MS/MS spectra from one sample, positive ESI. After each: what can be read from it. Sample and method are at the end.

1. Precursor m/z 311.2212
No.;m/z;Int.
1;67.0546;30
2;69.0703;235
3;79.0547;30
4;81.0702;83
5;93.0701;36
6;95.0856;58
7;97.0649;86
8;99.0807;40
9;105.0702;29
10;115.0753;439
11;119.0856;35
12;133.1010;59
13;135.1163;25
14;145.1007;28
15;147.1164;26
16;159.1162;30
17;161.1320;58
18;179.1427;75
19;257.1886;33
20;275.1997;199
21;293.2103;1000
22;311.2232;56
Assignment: Ion formula C18H31O4+; adduct and structure open. Confidence 1.00. RT = 11.8 min.
Annotated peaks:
  m/z 69.0703 C5H9+
  m/z 81.0702 C6H9+
  m/z 95.0856 C7H11+
  m/z 97.0649 C6H9O+
  m/z 99.0807 C6H11O+
  m/z 115.0753 C6H11O2+
  m/z 133.1010 C10H13+
  m/z 161.1320 C12H17+
  m/z 179.1427 C12H19O+
  m/z 275.1997 C18H27O2+
  m/z 293.2103 C18H29O3+
  m/z 311.2232 C18H31O4+ (precursor)

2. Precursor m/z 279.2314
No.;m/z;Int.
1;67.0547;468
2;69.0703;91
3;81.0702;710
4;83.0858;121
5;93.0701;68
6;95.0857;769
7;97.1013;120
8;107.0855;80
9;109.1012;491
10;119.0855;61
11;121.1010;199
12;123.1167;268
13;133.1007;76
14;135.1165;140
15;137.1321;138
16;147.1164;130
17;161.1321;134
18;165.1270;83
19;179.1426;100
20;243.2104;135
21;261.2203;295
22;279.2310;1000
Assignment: Ion formula C18H31O2+; adduct and structure open. Class: Fatty Acyls. Confidence 1.00. RT = 11.4 min.
Annotated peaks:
  m/z 67.0547 C5H7+
  m/z 69.0703 C5H9+
  m/z 81.0702 C6H9+
  m/z 83.0858 C6H11+
  m/z 93.0701 C7H9+
  m/z 95.0857 C7H11+
  m/z 97.1013 C7H13+
  m/z 107.0855 C8H11+
  m/z 109.1012 C8H13+
  m/z 119.0855 C9H11+
  m/z 121.1010 C9H13+
  m/z 123.1167 C9H15+
  m/z 133.1007 C10H13+
  m/z 135.1165 C10H15+
  m/z 137.1321 C10H17+
  m/z 147.1164 C11H15+
  m/z 161.1321 C12H17+
  m/z 165.1270 C11H17O+
  m/z 179.1426 C12H19O+
  m/z 243.2104 C18H27+
  m/z 261.2203 C18H29O+
  m/z 279.2310 C18H31O2+ (precursor)

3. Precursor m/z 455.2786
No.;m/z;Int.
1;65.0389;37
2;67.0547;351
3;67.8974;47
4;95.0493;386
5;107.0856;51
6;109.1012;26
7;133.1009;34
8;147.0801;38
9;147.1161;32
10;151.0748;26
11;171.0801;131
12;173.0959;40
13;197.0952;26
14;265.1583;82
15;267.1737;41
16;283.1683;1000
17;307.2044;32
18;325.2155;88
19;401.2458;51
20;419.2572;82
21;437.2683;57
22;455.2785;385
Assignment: Ion C28H39O5+, likely [M+H]+ of C28H38O5; structure open. Class: Steroids and steroid derivatives. Confidence 0.92. RT = 11.9 min.
Annotated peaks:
  m/z 67.0547 C5H7+
  m/z 95.0493 C6H7O+
  m/z 107.0856 C8H11+
  m/z 171.0801 C12H11O+
  m/z 265.1583 C19H21O+
  m/z 267.1737 C19H23O+
  m/z 283.1683 C19H23O2+
  m/z 325.2155 C22H29O2+
  m/z 419.2572 C28H35O3+
  m/z 437.2683 C28H37O4+
  m/z 455.2785 C28H39O5+ (precursor)

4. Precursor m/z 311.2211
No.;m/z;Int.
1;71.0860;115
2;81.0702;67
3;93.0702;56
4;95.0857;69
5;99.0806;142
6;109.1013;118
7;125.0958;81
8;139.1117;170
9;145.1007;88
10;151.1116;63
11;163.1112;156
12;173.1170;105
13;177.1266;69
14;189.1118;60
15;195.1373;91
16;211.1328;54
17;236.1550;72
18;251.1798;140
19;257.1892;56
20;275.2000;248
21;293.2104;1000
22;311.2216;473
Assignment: Ion formula C18H31O4+; adduct and structure open. Confidence 1.00. RT = 12.4 min.
Annotated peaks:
  m/z 71.0860 C5H11+
  m/z 81.0702 C6H9+
  m/z 93.0702 C7H9+
  m/z 95.0857 C7H11+
  m/z 99.0806 C6H11O+
  m/z 109.1013 C8H13+
  m/z 125.0958 C8H13O+
  m/z 139.1117 C9H15O+
  m/z 145.1007 C11H13+
  m/z 151.1116 C10H15O+
  m/z 163.1112 C11H15O+
  m/z 173.1170 C9H17O3+
  m/z 177.1266 C12H17O+
  m/z 189.1118 C9H17O4+
  m/z 195.1373 C12H19O2+
  m/z 211.1328 C12H19O3+
  m/z 257.1892 C18H25O+
  m/z 275.2000 C18H27O2+
  m/z 293.2104 C18H29O3+
  m/z 311.2216 C18H31O4+ (precursor)

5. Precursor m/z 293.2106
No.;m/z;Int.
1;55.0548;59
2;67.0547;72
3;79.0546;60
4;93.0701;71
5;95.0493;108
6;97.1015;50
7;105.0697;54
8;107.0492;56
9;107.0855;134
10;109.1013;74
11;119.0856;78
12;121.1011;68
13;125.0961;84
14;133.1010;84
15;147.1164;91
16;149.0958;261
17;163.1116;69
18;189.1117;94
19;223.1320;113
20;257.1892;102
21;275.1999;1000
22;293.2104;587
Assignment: Ion formula C18H29O3+; adduct and structure open. Class: Fatty Acyls. Confidence 1.00. RT = 12.4 min.
Annotated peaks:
  m/z 55.0548 C4H7+
  m/z 67.0547 C5H7+
  m/z 79.0546 C6H7+
  m/z 93.0701 C7H9+
  m/z 95.0493 C6H7O+
  m/z 97.1015 C7H13+
  m/z 105.0697 C8H9+
  m/z 107.0492 C7H7O+
  m/z 107.0855 C8H11+
  m/z 109.1013 C8H13+
  m/z 119.0856 C9H11+
  m/z 121.1011 C9H13+
  m/z 125.0961 C8H13O+
  m/z 133.1010 C10H13+
  m/z 147.1164 C11H15+
  m/z 149.0958 C10H13O+
  m/z 163.1116 C11H15O+
  m/z 223.1320 C13H19O3+
  m/z 257.1892 C18H25O+
  m/z 275.1999 C18H27O2+
  m/z 293.2104 C18H29O3+ (precursor)

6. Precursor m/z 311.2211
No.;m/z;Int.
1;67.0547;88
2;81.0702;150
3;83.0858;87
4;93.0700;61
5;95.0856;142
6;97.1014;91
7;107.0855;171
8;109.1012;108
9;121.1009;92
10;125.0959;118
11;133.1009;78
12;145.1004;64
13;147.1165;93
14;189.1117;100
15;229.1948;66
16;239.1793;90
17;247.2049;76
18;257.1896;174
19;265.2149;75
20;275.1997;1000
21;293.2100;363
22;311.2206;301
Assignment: Ion formula C18H31O4+; adduct and structure open. Class: Fatty Acyls. Confidence 1.00. RT = 11.6 min.
Annotated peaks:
  m/z 67.0547 C5H7+
  m/z 81.0702 C6H9+
  m/z 83.0858 C6H11+
  m/z 93.0700 C7H9+
  m/z 95.0856 C7H11+
  m/z 97.1014 C7H13+
  m/z 107.0855 C8H11+
  m/z 109.1012 C8H13+
  m/z 121.1009 C9H13+
  m/z 125.0959 C8H13O+
  m/z 133.1009 C10H13+
  m/z 145.1004 C11H13+
  m/z 147.1165 C11H15+
  m/z 189.1117 C9H17O4+
  m/z 229.1948 C17H25+
  m/z 239.1793 C18H23+
  m/z 247.2049 C17H27O+
  m/z 257.1896 C18H25O+
  m/z 265.2149 C17H29O2+
  m/z 275.1997 C18H27O2+
  m/z 293.2100 C18H29O3+
  m/z 311.2206 C18H31O4+ (precursor)

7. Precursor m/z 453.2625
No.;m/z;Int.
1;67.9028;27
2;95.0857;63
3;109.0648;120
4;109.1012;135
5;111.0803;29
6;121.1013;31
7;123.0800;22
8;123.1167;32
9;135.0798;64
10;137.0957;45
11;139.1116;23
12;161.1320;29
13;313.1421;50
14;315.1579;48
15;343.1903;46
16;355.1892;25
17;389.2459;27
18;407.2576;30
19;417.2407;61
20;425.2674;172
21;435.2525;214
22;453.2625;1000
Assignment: Ion formula C28H37O5+; adduct and structure open. Confidence 0.99. RT = 12.0 min.
Annotated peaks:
  m/z 95.0857 C7H11+
  m/z 109.0648 C7H9O+
  m/z 109.1012 C8H13+
  m/z 111.0803 C7H11O+
  m/z 121.1013 C9H13+
  m/z 123.0800 C8H11O+
  m/z 123.1167 C9H15+
  m/z 135.0798 C9H11O+
  m/z 137.0957 C9H13O+
  m/z 139.1116 C9H15O+
  m/z 161.1320 C12H17+
  m/z 313.1421 C19H21O4+
  m/z 315.1579 C19H23O4+
  m/z 343.1903 C21H27O4+
  m/z 355.1892 C22H27O4+
  m/z 389.2459 C27H33O2+
  m/z 407.2576 C27H35O3+
  m/z 417.2407 C28H33O3+
  m/z 425.2674 C27H37O4+
  m/z 435.2525 C28H35O4+
  m/z 453.2625 C28H37O5+ (precursor)

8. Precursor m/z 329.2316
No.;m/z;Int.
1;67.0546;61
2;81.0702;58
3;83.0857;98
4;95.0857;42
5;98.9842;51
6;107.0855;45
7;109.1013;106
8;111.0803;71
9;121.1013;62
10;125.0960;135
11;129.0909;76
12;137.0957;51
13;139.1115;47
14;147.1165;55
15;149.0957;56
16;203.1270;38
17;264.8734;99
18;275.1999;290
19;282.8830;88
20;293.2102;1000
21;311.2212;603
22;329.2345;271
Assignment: Ion formula C18H33O5+; adduct and structure open. Class: Fatty Acyls. Confidence 1.00. RT = 12.3 min.
Annotated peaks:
  m/z 67.0546 C5H7+
  m/z 81.0702 C6H9+
  m/z 83.0857 C6H11+
  m/z 95.0857 C7H11+
  m/z 107.0855 C8H11+
  m/z 109.1013 C8H13+
  m/z 111.0803 C7H11O+
  m/z 121.1013 C9H13+
  m/z 125.0960 C8H13O+
  m/z 129.0909 C7H13O2+
  m/z 137.0957 C9H13O+
  m/z 139.1115 C9H15O+
  m/z 147.1165 C11H15+
  m/z 149.0957 C10H13O+
  m/z 275.1999 C18H27O2+
  m/z 293.2102 C18H29O3+
  m/z 311.2212 C18H31O4+
  m/z 329.2345 C18H33O5+ (precursor)

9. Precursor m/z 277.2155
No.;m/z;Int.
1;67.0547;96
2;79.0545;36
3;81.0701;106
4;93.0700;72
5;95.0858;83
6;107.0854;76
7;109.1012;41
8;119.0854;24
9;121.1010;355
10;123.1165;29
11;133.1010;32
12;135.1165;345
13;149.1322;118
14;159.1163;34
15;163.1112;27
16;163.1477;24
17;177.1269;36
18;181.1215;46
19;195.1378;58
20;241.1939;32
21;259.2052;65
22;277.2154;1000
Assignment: Ion formula C18H29O2+; adduct and structure open. Class: Fatty Acyls. Confidence 1.00. RT = 12.1 min.
Annotated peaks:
  m/z 67.0547 C5H7+
  m/z 79.0545 C6H7+
  m/z 81.0701 C6H9+
  m/z 93.0700 C7H9+
  m/z 95.0858 C7H11+
  m/z 107.0854 C8H11+
  m/z 109.1012 C8H13+
  m/z 119.0854 C9H11+
  m/z 121.1010 C9H13+
  m/z 123.1165 C9H15+
  m/z 133.1010 C10H13+
  m/z 135.1165 C10H15+
  m/z 149.1322 C11H17+
  m/z 159.1163 C12H15+
  m/z 163.1112 C11H15O+
  m/z 163.1477 C12H19+
  m/z 177.1269 C12H17O+
  m/z 181.1215 C11H17O2+
  m/z 195.1378 C12H19O2+
  m/z 241.1939 C18H25+
  m/z 259.2052 C18H27O+
  m/z 277.2154 C18H29O2+ (precursor)

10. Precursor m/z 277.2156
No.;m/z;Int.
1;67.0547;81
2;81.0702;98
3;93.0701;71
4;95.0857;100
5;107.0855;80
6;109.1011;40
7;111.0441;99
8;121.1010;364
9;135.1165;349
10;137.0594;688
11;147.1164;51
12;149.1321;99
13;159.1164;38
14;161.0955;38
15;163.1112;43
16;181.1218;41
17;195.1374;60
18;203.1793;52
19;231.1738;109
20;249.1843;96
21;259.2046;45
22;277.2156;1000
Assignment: Ion formula C18H29O2+; adduct and structure open. Confidence 1.00. RT = 11.9 min.
Annotated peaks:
  m/z 67.0547 C5H7+
  m/z 81.0702 C6H9+
  m/z 93.0701 C7H9+
  m/z 95.0857 C7H11+
  m/z 107.0855 C8H11+
  m/z 109.1011 C8H13+
  m/z 111.0441 C6H7O2+
  m/z 121.1010 C9H13+
  m/z 135.1165 C10H15+
  m/z 137.0594 C8H9O2+
  m/z 147.1164 C11H15+
  m/z 149.1321 C11H17+
  m/z 159.1164 C12H15+
  m/z 161.0955 C11H13O+
  m/z 163.1112 C11H15O+
  m/z 181.1218 C11H17O2+
  m/z 195.1374 C12H19O2+
  m/z 203.1793 C15H23+
  m/z 231.1738 C16H23O+
  m/z 249.1843 C16H25O2+
  m/z 259.2046 C18H27O+
  m/z 277.2156 C18H29O2+ (precursor)

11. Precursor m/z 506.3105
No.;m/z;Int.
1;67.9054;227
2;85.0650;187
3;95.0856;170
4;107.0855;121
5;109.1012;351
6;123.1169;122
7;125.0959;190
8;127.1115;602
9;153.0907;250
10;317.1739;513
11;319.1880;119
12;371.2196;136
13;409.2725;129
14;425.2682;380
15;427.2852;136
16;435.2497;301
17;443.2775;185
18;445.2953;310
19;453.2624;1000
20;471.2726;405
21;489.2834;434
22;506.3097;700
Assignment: Ion C28H44NO7+, likely [M+NH4]+ of C28H40O7; structure open. Class: Steroids and steroid derivatives. Confidence 0.96. RT = 12.0 min.
Annotated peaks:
  m/z 85.0650 C5H9O+
  m/z 95.0856 C7H11+
  m/z 107.0855 C8H11+
  m/z 109.1012 C8H13+
  m/z 123.1169 C9H15+
  m/z 125.0959 C8H13O+
  m/z 127.1115 C8H15O+
  m/z 153.0907 C9H13O2+
  m/z 317.1739 C19H25O4+
  m/z 409.2725 C27H37O3+
  m/z 425.2682 C27H37O4+
  m/z 443.2775 C27H39O5+
  m/z 445.2953 C27H41O5+
  m/z 453.2624 C28H37O5+
  m/z 471.2726 C28H39O6+
  m/z 489.2834 C28H41O7+
  m/z 506.3097 C28H44NO7+ (precursor)

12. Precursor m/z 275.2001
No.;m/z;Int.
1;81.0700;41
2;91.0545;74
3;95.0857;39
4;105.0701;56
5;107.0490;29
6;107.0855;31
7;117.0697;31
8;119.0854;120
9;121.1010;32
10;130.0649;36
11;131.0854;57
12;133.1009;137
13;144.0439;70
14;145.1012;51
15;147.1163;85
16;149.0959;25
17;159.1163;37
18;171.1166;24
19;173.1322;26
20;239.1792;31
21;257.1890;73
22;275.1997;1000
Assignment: Ion formula C18H27O2+; adduct and structure open. Class: Fatty Acyls. May be an in-source fragment. Confidence 1.00. RT = 11.3 min.
Annotated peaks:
  m/z 81.0700 C6H9+
  m/z 91.0545 C7H7+
  m/z 95.0857 C7H11+
  m/z 105.0701 C8H9+
  m/z 107.0490 C7H7O+
  m/z 107.0855 C8H11+
  m/z 117.0697 C9H9+
  m/z 119.0854 C9H11+
  m/z 121.1010 C9H13+
  m/z 131.0854 C10H11+
  m/z 133.1009 C10H13+
  m/z 145.1012 C11H13+
  m/z 147.1163 C11H15+
  m/z 149.0959 C10H13O+
  m/z 159.1163 C12H15+
  m/z 171.1166 C13H15+
  m/z 173.1322 C13H17+
  m/z 239.1792 C18H23+
  m/z 257.1890 C18H25O+
  m/z 275.1997 C18H27O2+ (precursor)

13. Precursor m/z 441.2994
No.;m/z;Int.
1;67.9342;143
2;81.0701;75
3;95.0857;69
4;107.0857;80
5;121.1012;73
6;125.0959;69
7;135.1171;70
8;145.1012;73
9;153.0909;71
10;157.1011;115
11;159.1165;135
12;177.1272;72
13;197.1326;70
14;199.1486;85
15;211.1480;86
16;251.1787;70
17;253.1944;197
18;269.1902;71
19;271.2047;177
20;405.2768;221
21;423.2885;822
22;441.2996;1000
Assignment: Ion C28H41O4+, likely [M+H]+ of C28H40O4; structure open. Class: Steroids and steroid derivatives. Confidence 0.74. RT = 11.7 min.
Ranked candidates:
  CC1=C(CO)C(=O)OC(C(C)C2CCC3C4CC=C5CCCC(=O)C5(C)C4CCC23C)C1 as [M+H]+ (in silico), p=0.08
  Sominone, CC1=C(CO)C(=O)OC(C(C)C2CCC3C4CC=C5CC(O)CC(O)C5(C)C4CCC23C)C1 as [M+H-H2O]+, p=0.07
  not listed, p=0.85
Annotated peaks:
  m/z 81.0701 C6H9+
  m/z 95.0857 C7H11+
  m/z 107.0857 C8H11+
  m/z 121.1012 C9H13+
  m/z 125.0959 C8H13O+
  m/z 135.1171 C10H15+
  m/z 145.1012 C11H13+
  m/z 153.0909 C9H13O2+
  m/z 157.1011 C12H13+
  m/z 159.1165 C12H15+
  m/z 177.1272 C12H17O+
  m/z 197.1326 C15H17+
  m/z 199.1486 C15H19+
  m/z 211.1480 C16H19+
  m/z 251.1787 C19H23+
  m/z 253.1944 C19H25+
  m/z 269.1902 C19H25O+
  m/z 271.2047 C19H27O+
  m/z 423.2885 C28H39O3+
  m/z 441.2996 C28H41O4+ (precursor)

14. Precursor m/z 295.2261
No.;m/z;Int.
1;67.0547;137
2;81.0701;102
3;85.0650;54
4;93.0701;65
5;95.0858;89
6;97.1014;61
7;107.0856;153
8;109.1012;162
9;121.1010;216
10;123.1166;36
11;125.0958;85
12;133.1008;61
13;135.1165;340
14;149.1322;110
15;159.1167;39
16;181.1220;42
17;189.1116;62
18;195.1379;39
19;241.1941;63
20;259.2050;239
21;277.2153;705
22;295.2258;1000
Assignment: Ion formula C18H31O3+; adduct and structure open. Confidence 1.00. RT = 12.1 min.
Annotated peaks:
  m/z 67.0547 C5H7+
  m/z 81.0701 C6H9+
  m/z 85.0650 C5H9O+
  m/z 93.0701 C7H9+
  m/z 95.0858 C7H11+
  m/z 97.1014 C7H13+
  m/z 107.0856 C8H11+
  m/z 109.1012 C8H13+
  m/z 121.1010 C9H13+
  m/z 123.1166 C9H15+
  m/z 125.0958 C8H13O+
  m/z 133.1008 C10H13+
  m/z 135.1165 C10H15+
  m/z 149.1322 C11H17+
  m/z 159.1167 C12H15+
  m/z 181.1220 C11H17O2+
  m/z 195.1379 C12H19O2+
  m/z 241.1941 C18H25+
  m/z 259.2050 C18H27O+
  m/z 277.2153 C18H29O2+
  m/z 295.2258 C18H31O3+ (precursor)

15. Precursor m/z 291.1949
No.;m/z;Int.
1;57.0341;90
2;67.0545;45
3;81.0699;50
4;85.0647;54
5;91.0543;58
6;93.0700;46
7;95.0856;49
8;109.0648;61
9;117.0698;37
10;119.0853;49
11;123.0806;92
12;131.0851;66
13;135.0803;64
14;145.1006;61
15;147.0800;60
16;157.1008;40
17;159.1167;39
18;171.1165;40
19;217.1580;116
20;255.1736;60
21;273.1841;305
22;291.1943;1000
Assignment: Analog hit: FA 18:2;O3 | [M+H-2H2O]+ | delta -2.0157 | -H2. That gives C18H27O3+. The scaffold is a hypothesis. RT = 11.7 min.
Annotated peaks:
  m/z 67.0545 C5H7+
  m/z 81.0699 C6H9+
  m/z 91.0543 C7H7+
  m/z 93.0700 C7H9+
  m/z 95.0856 C7H11+
  m/z 109.0648 C7H9O+
  m/z 117.0698 C9H9+
  m/z 119.0853 C9H11+
  m/z 123.0806 C8H11O+
  m/z 131.0851 C10H11+
  m/z 135.0803 C9H11O+
  m/z 145.1006 C11H13+
  m/z 147.0800 C10H11O+
  m/z 157.1008 C12H13+
  m/z 159.1167 C12H15+
  m/z 171.1165 C13H15+
  m/z 255.1736 C18H23O+
  m/z 273.1841 C18H25O2+
  m/z 291.1943 C18H27O3+ (precursor)

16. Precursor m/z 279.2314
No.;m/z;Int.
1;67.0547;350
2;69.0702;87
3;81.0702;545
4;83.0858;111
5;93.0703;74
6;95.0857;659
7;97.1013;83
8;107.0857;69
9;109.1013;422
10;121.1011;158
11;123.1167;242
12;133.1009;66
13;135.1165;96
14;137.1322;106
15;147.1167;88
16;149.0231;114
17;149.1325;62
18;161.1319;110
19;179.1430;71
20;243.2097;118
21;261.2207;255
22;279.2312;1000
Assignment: Ion formula C18H31O2+; adduct and structure open. Class: Fatty Acyls. Confidence 1.00. RT = 12.5 min.
Annotated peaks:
  m/z 67.0547 C5H7+
  m/z 69.0702 C5H9+
  m/z 81.0702 C6H9+
  m/z 83.0858 C6H11+
  m/z 93.0703 C7H9+
  m/z 95.0857 C7H11+
  m/z 97.1013 C7H13+
  m/z 107.0857 C8H11+
  m/z 109.1013 C8H13+
  m/z 121.1011 C9H13+
  m/z 123.1167 C9H15+
  m/z 133.1009 C10H13+
  m/z 135.1165 C10H15+
  m/z 137.1322 C10H17+
  m/z 147.1167 C11H15+
  m/z 149.1325 C11H17+
  m/z 161.1319 C12H17+
  m/z 179.1430 C12H19O+
  m/z 243.2097 C18H27+
  m/z 261.2207 C18H29O+
  m/z 279.2312 C18H31O2+ (precursor)

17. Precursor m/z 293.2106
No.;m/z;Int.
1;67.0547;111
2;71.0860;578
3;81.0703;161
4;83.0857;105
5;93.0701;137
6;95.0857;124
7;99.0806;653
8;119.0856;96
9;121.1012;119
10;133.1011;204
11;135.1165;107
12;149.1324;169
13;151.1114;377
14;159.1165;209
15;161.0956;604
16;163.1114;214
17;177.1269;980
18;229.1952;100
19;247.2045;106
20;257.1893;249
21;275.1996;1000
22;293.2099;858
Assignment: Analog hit: FA 18:3;O | [M+H]+ | delta -2.0157 | -H2. So [M+H]+ of C18H28O3. The scaffold is a hypothesis. RT = 12.6 min.
Annotated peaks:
  m/z 67.0547 C5H7+
  m/z 71.0860 C5H11+
  m/z 81.0703 C6H9+
  m/z 83.0857 C6H11+
  m/z 93.0701 C7H9+
  m/z 95.0857 C7H11+
  m/z 99.0806 C6H11O+
  m/z 119.0856 C9H11+
  m/z 121.1012 C9H13+
  m/z 133.1011 C10H13+
  m/z 135.1165 C10H15+
  m/z 149.1324 C11H17+
  m/z 151.1114 C10H15O+
  m/z 159.1165 C12H15+
  m/z 161.0956 C11H13O+
  m/z 163.1114 C11H15O+
  m/z 177.1269 C12H17O+
  m/z 275.1996 C18H27O2+
  m/z 293.2099 C18H29O3+ (precursor)

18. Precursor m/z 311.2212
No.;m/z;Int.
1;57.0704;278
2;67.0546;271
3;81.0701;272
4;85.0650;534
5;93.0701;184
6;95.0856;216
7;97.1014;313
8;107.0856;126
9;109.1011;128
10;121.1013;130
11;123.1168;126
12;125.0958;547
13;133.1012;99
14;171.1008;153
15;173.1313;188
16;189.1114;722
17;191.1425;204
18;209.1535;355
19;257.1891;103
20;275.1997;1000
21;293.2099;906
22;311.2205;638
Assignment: Ion formula C18H31O4+; adduct and structure open. Class: Fatty Acyls. Confidence 1.00. RT = 11.3 min.
Annotated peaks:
  m/z 57.0704 C4H9+
  m/z 67.0546 C5H7+
  m/z 81.0701 C6H9+
  m/z 85.0650 C5H9O+
  m/z 93.0701 C7H9+
  m/z 95.0856 C7H11+
  m/z 97.1014 C7H13+
  m/z 107.0856 C8H11+
  m/z 109.1011 C8H13+
  m/z 121.1013 C9H13+
  m/z 123.1168 C9H15+
  m/z 125.0958 C8H13O+
  m/z 133.1012 C10H13+
  m/z 171.1008 C9H15O3+
  m/z 189.1114 C9H17O4+
  m/z 191.1425 C13H19O+
  m/z 209.1535 C13H21O2+
  m/z 257.1891 C18H25O+
  m/z 275.1997 C18H27O2+
  m/z 293.2099 C18H29O3+
  m/z 311.2205 C18H31O4+ (precursor)

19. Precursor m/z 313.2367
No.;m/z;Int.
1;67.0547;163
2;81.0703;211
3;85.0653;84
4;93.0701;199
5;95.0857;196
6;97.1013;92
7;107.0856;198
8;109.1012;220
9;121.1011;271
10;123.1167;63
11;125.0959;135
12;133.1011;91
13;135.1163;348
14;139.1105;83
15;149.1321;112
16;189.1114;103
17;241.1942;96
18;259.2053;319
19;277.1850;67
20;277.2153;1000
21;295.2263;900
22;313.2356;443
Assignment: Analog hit: FA 18:2;O3 | [M+H-H2O]+ | delta +2.0157 | +H2. Ion formula C18H33O4+. Likely change: two more hydrogens (a reduced form). The link is tentative. RT = 12.2 min.
Annotated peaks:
  m/z 67.0547 C5H7+
  m/z 81.0703 C6H9+
  m/z 85.0653 C5H9O+
  m/z 93.0701 C7H9+
  m/z 95.0857 C7H11+
  m/z 97.1013 C7H13+
  m/z 107.0856 C8H11+
  m/z 109.1012 C8H13+
  m/z 121.1011 C9H13+
  m/z 123.1167 C9H15+
  m/z 125.0959 C8H13O+
  m/z 133.1011 C10H13+
  m/z 135.1163 C10H15+
  m/z 149.1321 C11H17+
  m/z 241.1942 C18H25+
  m/z 259.2053 C18H27O+
  m/z 277.2153 C18H29O2+
  m/z 295.2263 C18H31O3+
  m/z 313.2356 C18H33O4+ (precursor)

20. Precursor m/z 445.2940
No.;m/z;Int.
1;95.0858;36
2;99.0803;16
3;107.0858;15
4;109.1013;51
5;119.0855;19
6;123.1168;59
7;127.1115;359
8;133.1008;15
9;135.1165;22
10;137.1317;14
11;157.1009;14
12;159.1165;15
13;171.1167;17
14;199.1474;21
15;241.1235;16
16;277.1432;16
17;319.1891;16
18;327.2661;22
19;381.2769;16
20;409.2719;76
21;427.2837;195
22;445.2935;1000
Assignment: Ion formula C27H41O5+; adduct and structure open. Confidence 0.99. RT = 12.0 min.
Annotated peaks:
  m/z 95.0858 C7H11+
  m/z 99.0803 C6H11O+
  m/z 107.0858 C8H11+
  m/z 109.1013 C8H13+
  m/z 119.0855 C9H11+
  m/z 123.1168 C9H15+
  m/z 127.1115 C8H15O+
  m/z 133.1008 C10H13+
  m/z 135.1165 C10H15+
  m/z 159.1165 C12H15+
  m/z 171.1167 C13H15+
  m/z 199.1474 C15H19+
  m/z 277.1432 C16H21O4+
  m/z 319.1891 C19H27O4+
  m/z 427.2837 C27H39O4+
  m/z 445.2935 C27H41O5+ (precursor)

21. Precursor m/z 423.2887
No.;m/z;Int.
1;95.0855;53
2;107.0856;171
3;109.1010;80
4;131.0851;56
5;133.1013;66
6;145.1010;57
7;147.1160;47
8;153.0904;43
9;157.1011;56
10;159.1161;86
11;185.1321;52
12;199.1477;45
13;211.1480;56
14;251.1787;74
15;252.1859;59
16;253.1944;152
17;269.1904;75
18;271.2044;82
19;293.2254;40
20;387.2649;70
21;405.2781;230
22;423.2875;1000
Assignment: Ion formula C28H39O3+; adduct and structure open. Confidence 0.97. RT = 11.7 min.
Annotated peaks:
  m/z 95.0855 C7H11+
  m/z 107.0856 C8H11+
  m/z 109.1010 C8H13+
  m/z 131.0851 C10H11+
  m/z 133.1013 C10H13+
  m/z 145.1010 C11H13+
  m/z 147.1160 C11H15+
  m/z 153.0904 C9H13O2+
  m/z 157.1011 C12H13+
  m/z 159.1161 C12H15+
  m/z 185.1321 C14H17+
  m/z 199.1477 C15H19+
  m/z 211.1480 C16H19+
  m/z 251.1787 C19H23+
  m/z 253.1944 C19H25+
  m/z 269.1904 C19H25O+
  m/z 271.2044 C19H27O+
  m/z 293.2254 C22H29+
  m/z 405.2781 C28H37O2+
  m/z 423.2875 C28H39O3+ (precursor)

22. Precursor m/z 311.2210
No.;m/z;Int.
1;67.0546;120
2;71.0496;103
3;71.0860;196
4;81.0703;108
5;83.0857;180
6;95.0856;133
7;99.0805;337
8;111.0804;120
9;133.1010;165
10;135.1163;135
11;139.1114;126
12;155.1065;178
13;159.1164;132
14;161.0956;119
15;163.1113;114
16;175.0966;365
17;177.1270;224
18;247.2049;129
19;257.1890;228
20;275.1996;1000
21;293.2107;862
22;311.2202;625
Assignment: Ion formula C18H31O4+; adduct and structure open. Confidence 1.00. RT = 12.6 min.
Annotated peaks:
  m/z 67.0546 C5H7+
  m/z 71.0496 C4H7O+
  m/z 71.0860 C5H11+
  m/z 81.0703 C6H9+
  m/z 83.0857 C6H11+
  m/z 95.0856 C7H11+
  m/z 99.0805 C6H11O+
  m/z 111.0804 C7H11O+
  m/z 133.1010 C10H13+
  m/z 135.1163 C10H15+
  m/z 139.1114 C9H15O+
  m/z 155.1065 C9H15O2+
  m/z 159.1164 C12H15+
  m/z 161.0956 C11H13O+
  m/z 163.1113 C11H15O+
  m/z 175.0966 C8H15O4+
  m/z 177.1270 C12H17O+
  m/z 247.2049 C17H27O+
  m/z 257.1890 C18H25O+
  m/z 275.1996 C18H27O2+
  m/z 293.2107 C18H29O3+
  m/z 311.2202 C18H31O4+ (precursor)

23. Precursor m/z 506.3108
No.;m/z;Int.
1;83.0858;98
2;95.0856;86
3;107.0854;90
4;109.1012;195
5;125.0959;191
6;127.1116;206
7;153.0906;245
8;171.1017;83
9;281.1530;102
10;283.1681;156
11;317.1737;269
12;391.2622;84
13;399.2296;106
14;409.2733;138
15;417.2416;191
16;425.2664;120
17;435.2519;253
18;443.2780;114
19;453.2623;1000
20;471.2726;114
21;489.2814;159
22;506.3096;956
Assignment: Ion C28H44NO7+, likely [M+NH4]+ of C28H40O7; structure open. Class: Steroids and steroid derivatives. Confidence 0.97. RT = 12.3 min.
Annotated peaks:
  m/z 83.0858 C6H11+
  m/z 95.0856 C7H11+
  m/z 107.0854 C8H11+
  m/z 109.1012 C8H13+
  m/z 125.0959 C8H13O+
  m/z 127.1116 C8H15O+
  m/z 153.0906 C9H13O2+
  m/z 171.1017 C9H15O3+
  m/z 283.1681 C19H23O2+
  m/z 317.1737 C19H25O4+
  m/z 391.2622 C27H35O2+
  m/z 409.2733 C27H37O3+
  m/z 417.2416 C28H33O3+
  m/z 435.2519 C28H35O4+
  m/z 443.2780 C27H39O5+
  m/z 453.2623 C28H37O5+
  m/z 471.2726 C28H39O6+
  m/z 506.3096 C28H44NO7+ (precursor)

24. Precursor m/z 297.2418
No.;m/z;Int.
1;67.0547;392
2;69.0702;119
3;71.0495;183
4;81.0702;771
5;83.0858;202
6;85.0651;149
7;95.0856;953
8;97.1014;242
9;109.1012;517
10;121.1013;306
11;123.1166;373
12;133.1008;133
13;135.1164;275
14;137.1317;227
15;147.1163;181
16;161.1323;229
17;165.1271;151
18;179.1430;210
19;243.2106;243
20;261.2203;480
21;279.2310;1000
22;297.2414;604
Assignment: Ion formula C18H33O3+; adduct and structure open. Confidence 1.00. RT = 11.4 min.
Annotated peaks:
  m/z 67.0547 C5H7+
  m/z 69.0702 C5H9+
  m/z 71.0495 C4H7O+
  m/z 81.0702 C6H9+
  m/z 83.0858 C6H11+
  m/z 85.0651 C5H9O+
  m/z 95.0856 C7H11+
  m/z 97.1014 C7H13+
  m/z 109.1012 C8H13+
  m/z 121.1013 C9H13+
  m/z 123.1166 C9H15+
  m/z 133.1008 C10H13+
  m/z 135.1164 C10H15+
  m/z 137.1317 C10H17+
  m/z 147.1163 C11H15+
  m/z 161.1323 C12H17+
  m/z 165.1271 C11H17O+
  m/z 179.1430 C12H19O+
  m/z 243.2106 C18H27+
  m/z 261.2203 C18H29O+
  m/z 279.2310 C18H31O2+
  m/z 297.2414 C18H33O3+ (precursor)

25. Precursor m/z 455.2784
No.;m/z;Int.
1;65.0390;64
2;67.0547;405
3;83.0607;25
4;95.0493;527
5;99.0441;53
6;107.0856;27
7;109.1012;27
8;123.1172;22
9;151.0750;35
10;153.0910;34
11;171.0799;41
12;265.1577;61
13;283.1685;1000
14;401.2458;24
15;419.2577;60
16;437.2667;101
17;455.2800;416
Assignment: Ion C28H39O5+, likely [M+H]+ of C28H38O5; structure open. Class: Steroids and steroid derivatives. Confidence 0.93. RT = 12.5 min.
Annotated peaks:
  m/z 65.0390 C5H5+
  m/z 67.0547 C5H7+
  m/z 95.0493 C6H7O+
  m/z 99.0441 C5H7O2+
  m/z 171.0799 C12H11O+
  m/z 265.1577 C19H21O+
  m/z 283.1685 C19H23O2+
  m/z 419.2577 C28H35O3+
  m/z 455.2800 C28H39O5+ (precursor)

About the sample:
Organism: Solanum caavurana
Acquired on: Q Exactive Plus
Preparation in this study: Herbarium plant material extracted; LC-MS/MS on Q Exactive Plus in positive mode.
Material: herbarium plant specimen
Method: positive mode, Q Exactive Plus
Study: RFA Herbarium Solanum samples 2018
